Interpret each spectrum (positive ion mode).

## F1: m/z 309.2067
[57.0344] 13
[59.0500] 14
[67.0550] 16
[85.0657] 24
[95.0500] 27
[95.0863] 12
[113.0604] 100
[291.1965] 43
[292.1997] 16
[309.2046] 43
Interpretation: Composition C18H29O4+; not identified further. Confidence 0.97. Retention time: 21.2 min.

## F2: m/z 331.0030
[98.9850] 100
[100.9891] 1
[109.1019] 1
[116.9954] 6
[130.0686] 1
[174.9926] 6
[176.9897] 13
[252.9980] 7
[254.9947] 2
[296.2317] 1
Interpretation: Unknown. Retention time: 21.2 min.

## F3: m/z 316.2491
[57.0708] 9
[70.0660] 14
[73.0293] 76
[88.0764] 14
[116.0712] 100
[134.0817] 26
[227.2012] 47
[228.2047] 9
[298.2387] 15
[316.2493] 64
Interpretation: Fragment formulas: 227.2012 C14H27O2+, 116.0712 C5H10NO2+, 73.0293 C3H5O2+. Composition C17H34NO4+; not identified further. Class: Fatty Acyls. Confidence 1.00. Retention time: 21.3 min.

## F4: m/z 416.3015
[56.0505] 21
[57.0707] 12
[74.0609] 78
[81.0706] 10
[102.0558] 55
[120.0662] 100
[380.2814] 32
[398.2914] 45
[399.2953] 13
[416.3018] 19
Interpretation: Fragment formulas: 398.2914 C22H40NO5+, 120.0662 C4H10NO3+, 102.0558 C4H8NO2+, 74.0609 C3H8NO+. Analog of 3-hydroxytetradecanoyl homoserine (CCCCCCCCCCCC(O)CC(=O)NC(CCO)C(=O)O); mass difference +70.0419, +C4H6O. Likely C22H41NO6, observed as [M+H]+. Treat the relationship as a lead only. Retention time: 21.3 min.

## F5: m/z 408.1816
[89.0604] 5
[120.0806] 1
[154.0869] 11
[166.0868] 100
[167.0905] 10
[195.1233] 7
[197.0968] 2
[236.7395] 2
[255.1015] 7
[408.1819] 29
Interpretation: Fragment formulas: 166.0868 C9H12NO2+, 154.0869 C8H12NO2+. Level 4: C24H25NO5 | [M+H]+. Retention time: 21.3 min.

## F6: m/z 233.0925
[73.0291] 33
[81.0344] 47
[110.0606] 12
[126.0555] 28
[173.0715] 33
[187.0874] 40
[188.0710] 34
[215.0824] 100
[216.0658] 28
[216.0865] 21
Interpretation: No confident match or formula. Retention time: 21.4 min.

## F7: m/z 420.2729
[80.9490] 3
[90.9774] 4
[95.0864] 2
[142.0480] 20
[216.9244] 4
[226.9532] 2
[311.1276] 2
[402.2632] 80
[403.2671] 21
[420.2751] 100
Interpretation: Fragment formulas: 402.2632 C22H37NNaO4+, 142.0480 C4H9NNaO3+. Likely formula C22H39NO5 ([M+Na]+, ion C22H39NNaO5+). Confidence 0.97. Retention time: 21.5 min.

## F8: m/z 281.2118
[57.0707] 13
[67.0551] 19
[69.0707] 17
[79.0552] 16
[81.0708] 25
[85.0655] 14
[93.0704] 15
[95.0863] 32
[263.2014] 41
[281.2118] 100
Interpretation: Assigned ions: 263.2014 C17H27O2+, 95.0863 C7H11+, 81.0708 C6H9+, 67.0551 C5H7+. Composition C17H29O3+; not identified further. Confidence 1.00. Retention time: 21.6 min.

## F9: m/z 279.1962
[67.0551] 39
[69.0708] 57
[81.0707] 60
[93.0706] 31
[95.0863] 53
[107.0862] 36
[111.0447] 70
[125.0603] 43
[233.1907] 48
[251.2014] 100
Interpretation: Fragment formulas: 251.2014 C16H27O2+, 233.1907 C16H25O+, 111.0447 C6H7O2+, 95.0863 C7H11+, 81.0707 C6H9+, 69.0708 C5H9+. Composition C17H27O3+; not identified further. Confidence 0.96. Retention time: 21.6 min.

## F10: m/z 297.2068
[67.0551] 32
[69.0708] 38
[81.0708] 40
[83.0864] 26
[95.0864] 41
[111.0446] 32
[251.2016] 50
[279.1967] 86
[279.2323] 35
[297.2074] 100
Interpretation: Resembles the [M+H]+ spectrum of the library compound (O=C(O)CCCCCCCCCCC(=O)CCCCC(=O)O, m/z 315.2166); the precursor differs by -H2O. That gives C17H29O4+. The formula is firmer than the structure. Retention time: 21.6 min.

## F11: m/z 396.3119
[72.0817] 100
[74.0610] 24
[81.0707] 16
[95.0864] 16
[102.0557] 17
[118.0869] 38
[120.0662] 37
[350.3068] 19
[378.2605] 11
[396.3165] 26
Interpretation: Fragments: 350.3068 C22H40NO2+, 120.0662 C4H10NO3+, 118.0869 C5H12NO2+, 102.0557 C4H8NO2+, 74.0610 C3H8NO+, 72.0817 C4H10N+. Composition C23H42NO4+; not identified further. Confidence 1.00. Retention time: 21.7 min.

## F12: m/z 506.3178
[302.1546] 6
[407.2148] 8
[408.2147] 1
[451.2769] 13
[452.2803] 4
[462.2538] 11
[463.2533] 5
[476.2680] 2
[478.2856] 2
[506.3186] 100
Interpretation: Unassigned. Retention time: 21.7 min.

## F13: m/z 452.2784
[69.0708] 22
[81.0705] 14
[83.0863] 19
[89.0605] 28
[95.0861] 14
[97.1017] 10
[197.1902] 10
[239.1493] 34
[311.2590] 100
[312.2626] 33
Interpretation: Fragment formulas: 311.2590 C19H35O3+, 89.0605 C4H9O2+, 69.0708 C5H9+. LPE 16:1, C21H42NO7P, [M+H]+; lysophosphatidylethanolamine by its class-specific fragments. Retention time: 21.8 min.

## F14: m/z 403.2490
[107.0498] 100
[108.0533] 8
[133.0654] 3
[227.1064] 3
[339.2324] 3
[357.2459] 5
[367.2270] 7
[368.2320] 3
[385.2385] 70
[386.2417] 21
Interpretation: Assigned ions: 385.2385 C24H33O4+, 107.0498 C7H7O+. Composition C24H35O5+; not identified further. Confidence 0.99. Retention time: 21.8 min.

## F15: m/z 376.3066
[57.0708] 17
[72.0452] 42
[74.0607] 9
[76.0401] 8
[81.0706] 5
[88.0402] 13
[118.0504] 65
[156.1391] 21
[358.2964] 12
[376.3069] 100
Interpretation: Fragments: 156.1391 C9H18NO+, 118.0504 C4H8NO3+, 72.0452 C3H6NO+, 57.0708 C4H9+. Likely formula C20H41NO5 ([M+H]+, ion C20H42NO5+). Class: Carboxylic acids and derivatives. Confidence 0.95. Retention time: 22.0 min.
Possible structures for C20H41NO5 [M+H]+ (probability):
  CCCCCCCCCCCCCCC(O)C(O)C(CO)NCC(=O)O (in silico) (19%)
  not listed (81%)

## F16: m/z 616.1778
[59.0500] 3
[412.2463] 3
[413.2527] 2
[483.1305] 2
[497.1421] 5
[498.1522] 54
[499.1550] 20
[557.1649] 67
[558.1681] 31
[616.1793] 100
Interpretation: Unknown. Retention time: 22.0 min.

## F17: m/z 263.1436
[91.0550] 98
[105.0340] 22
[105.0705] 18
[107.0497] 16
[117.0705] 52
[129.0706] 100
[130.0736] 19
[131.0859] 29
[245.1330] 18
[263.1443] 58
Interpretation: Assigned ions: 131.0859 C10H11+, 129.0706 C10H9+, 117.0705 C9H9+, 91.0550 C7H7+. Composition C19H19O+; not identified further. Confidence 1.00. Retention time: 22.0 min.

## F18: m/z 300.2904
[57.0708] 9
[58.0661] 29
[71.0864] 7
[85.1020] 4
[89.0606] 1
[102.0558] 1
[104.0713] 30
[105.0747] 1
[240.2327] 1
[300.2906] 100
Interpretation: Fragment formulas: 104.0713 C4H10NO2+, 58.0661 C3H8N+, 57.0708 C4H9+. Composition C18H38NO2+; not identified further. Confidence 1.00. Retention time: 22.1 min.
Possible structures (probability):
  laurcetium, CCCCCCCCCCCC[N+](C)(C)CC(=O)OCC as [M]+ (6%)
  carboxymethyl-dimethyl-tetradecylazanium, CCCCCCCCCCCCCC[N+](C)(C)CC(=O)O as [M+H]+ (4%)
  not listed (90%)

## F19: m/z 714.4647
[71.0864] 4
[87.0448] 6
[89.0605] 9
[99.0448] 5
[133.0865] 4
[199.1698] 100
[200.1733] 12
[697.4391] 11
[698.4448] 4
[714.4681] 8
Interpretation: Fragments: 697.4391 C34H65O14+, 199.1698 C12H23O2+, 89.0605 C4H9O2+. Likely formula C34H64O14 ([M+NH4]+, ion C34H68NO14+). Confidence 0.93. Retention time: 22.2 min.

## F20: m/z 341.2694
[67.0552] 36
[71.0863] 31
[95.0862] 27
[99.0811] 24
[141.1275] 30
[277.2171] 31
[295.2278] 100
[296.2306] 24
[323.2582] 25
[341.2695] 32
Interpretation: Peaks explained: 295.2278 C18H31O3+, 277.2171 C18H29O2+, 141.1275 C9H17O+, 95.0862 C7H11+, 71.0863 C5H11+, 67.0552 C5H7+. Likely formula C20H36O4 ([M+H]+, ion C20H37O4+). Confidence 0.93. Retention time: 22.2 min.

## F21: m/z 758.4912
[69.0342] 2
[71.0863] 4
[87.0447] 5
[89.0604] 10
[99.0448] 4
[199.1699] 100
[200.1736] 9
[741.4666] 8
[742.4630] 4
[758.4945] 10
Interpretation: Fragments: 741.4666 C36H69O15+, 199.1699 C12H23O2+, 89.0604 C4H9O2+, 87.0447 C4H7O2+. Likely formula C36H68O15 ([M+NH4]+, ion C36H72NO15+). Confidence 0.95. Retention time: 22.2 min.
Possible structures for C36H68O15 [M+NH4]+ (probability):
  CCCCCCCCCC(=O)OCCOCCOCCOCCOCCOCCOCCOCCOCCOCCOC(=O)CCCCC(=O)O (43%)
  not listed (57%)

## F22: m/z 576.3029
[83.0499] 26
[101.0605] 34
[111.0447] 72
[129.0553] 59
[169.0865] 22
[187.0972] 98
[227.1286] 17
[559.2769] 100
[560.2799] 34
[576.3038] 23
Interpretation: Fragment formulas: 559.2769 C27H43O12+, 187.0972 C9H15O4+, 129.0553 C6H9O3+, 111.0447 C6H7O2+. Likely formula C27H42O12 ([M+NH4]+, ion C27H46NO12+). Confidence 0.89. Retention time: 22.3 min.

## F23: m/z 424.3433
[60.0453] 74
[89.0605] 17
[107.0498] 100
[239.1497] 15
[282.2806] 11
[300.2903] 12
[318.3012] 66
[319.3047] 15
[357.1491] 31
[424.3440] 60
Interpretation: Fragment formulas: 318.3012 C18H40NO3+, 107.0498 C7H7O+, 60.0453 C2H6NO+. Composition C25H46NO4+; not identified further. Confidence 1.00. Retention time: 22.4 min.

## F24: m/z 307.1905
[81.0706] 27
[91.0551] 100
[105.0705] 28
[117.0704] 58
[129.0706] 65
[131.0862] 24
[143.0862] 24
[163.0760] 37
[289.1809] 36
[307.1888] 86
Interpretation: Not annotated. Retention time: 22.4 min.

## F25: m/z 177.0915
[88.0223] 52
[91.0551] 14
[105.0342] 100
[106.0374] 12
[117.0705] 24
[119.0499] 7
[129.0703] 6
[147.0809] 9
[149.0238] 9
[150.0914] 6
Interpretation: Composition C11H13O2+; not identified further. Confidence 0.93. Retention time: 22.4 min.

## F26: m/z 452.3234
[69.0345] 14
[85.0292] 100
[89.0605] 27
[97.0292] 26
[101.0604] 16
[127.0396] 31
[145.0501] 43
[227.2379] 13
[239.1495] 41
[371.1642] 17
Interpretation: Peaks explained: 145.0501 C6H9O4+, 85.0292 C4H5O2+. Likely formula C22H42O8 ([M+NH4]+, ion C22H46NO8+). Confidence 0.99. Retention time: 22.5 min.
Possible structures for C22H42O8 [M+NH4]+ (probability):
  CCCCCCCCCCCCCCC(OC1OC(CO)C(O)C(O)C1O)C(=O)O (in silico) (12%)
  not listed (88%)

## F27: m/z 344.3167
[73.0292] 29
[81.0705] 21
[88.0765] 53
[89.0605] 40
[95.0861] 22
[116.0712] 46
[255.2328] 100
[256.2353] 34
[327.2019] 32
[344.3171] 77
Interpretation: Assigned ions: 255.2328 C16H31O2+, 88.0765 C4H10NO+. Composition C20H42NO3+; not identified further. Confidence 0.98. Retention time: 22.5 min.

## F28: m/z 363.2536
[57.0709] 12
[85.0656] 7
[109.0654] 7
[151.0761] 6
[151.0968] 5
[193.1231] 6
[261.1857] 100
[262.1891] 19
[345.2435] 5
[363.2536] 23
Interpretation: Composition C22H35O4+; not identified further. Confidence 1.00. Retention time: 22.5 min.

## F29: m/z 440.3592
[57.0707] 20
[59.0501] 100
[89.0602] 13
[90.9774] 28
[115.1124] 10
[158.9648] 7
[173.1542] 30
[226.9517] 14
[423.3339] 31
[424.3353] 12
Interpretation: Fragment formulas: 423.3339 C22H47O7+, 173.1542 C10H21O2+, 115.1124 C7H15O+, 89.0602 C4H9O2+, 59.0501 C3H7O+, 57.0707 C4H9+. Likely formula C22H46O7 ([M+NH4]+, ion C22H50NO7+). Class: Organooxygen compounds. Confidence 0.96. Retention time: 22.5 min.
Possible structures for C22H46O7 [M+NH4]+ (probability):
  CCCCOCC(C)OCC(C)OCC(C)OCC(C)OCC(C)OCC(C)O (34%)
  CCCCOC(C)COC(C)COC(C)COC(C)COC(C)COC(C)CO (7%)
  CCCCOCCCOCCCOCCCOCCCOCCCOCCCO (in silico) (3%)
  not listed (56%)

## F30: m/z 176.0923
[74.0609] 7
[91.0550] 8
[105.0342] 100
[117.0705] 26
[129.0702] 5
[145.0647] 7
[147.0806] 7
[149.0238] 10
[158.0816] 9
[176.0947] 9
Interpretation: Peaks explained: 158.0816 C7H12NO3+, 105.0342 C7H5O+. Composition C7H14NO4+; not identified further. Confidence 0.94. Retention time: 22.6 min.

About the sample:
Sample origin: Cyrtopodium glutiniferum
Instrument: Q Exactive Plus
Preparation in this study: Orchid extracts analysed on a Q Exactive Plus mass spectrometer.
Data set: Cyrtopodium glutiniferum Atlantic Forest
